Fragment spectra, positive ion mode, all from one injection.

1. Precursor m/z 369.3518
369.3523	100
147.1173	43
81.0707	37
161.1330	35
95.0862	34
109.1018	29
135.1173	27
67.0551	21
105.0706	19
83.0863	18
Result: The ion is C27H45+. Elutes at 2.4 min.
Peaks:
67.0551 C5H7+
81.0707 C6H9+
83.0863 C6H11+
95.0862 C7H11+
105.0706 C8H9+
109.1018 C8H13+
135.1173 C10H15+
147.1173 C11H15+
161.1330 C12H17+
369.3523 precursor

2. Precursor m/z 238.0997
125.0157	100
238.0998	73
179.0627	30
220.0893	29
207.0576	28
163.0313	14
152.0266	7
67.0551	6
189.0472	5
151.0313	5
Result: Ketamine, C13H16ClNO, [M+H]+, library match (level 2). SMILES CNC1(c2ccccc2Cl)CCCCC1=O Regioisomers cannot be ruled out by MS2. Elutes at 2.3 min.
Peaks:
67.0551 C5H7+
125.0157 C7H6Cl+ chlorobenzyl
151.0313 C9H8Cl+
152.0266 C8H7ClN+
163.0313 C10H8Cl+
179.0627 C11H12Cl+
189.0472 C12H10Cl+
207.0576 C12H12ClO+
220.0893 C13H15ClN+
238.0998 precursor

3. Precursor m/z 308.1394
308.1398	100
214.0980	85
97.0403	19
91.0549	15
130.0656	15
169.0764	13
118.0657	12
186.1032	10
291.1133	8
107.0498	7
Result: The ion is C18H18N3O2+. Elutes at 2.5 min.
Peaks:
91.0549 C7H7+
97.0403 C4H5N2O+
107.0498 C7H7O+
118.0657 C8H8N+
130.0656 C9H8N+
169.0764 C11H9N2+
186.1032 C11H12N3+
214.0980 C12H12N3O+
291.1133 C18H15N2O2+
308.1398 precursor

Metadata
Species: Mus musculus
MS platform: Q Exactive Plus
Study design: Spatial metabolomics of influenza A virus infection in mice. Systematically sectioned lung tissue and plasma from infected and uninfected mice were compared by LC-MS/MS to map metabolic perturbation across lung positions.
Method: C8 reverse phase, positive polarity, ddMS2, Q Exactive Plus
Latitude and longitude as deposited: 35.19 N, 97.44 W
Health: healthy
Treatment: uninfected control
Extract: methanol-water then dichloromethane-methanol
Material: lung tissue
Project: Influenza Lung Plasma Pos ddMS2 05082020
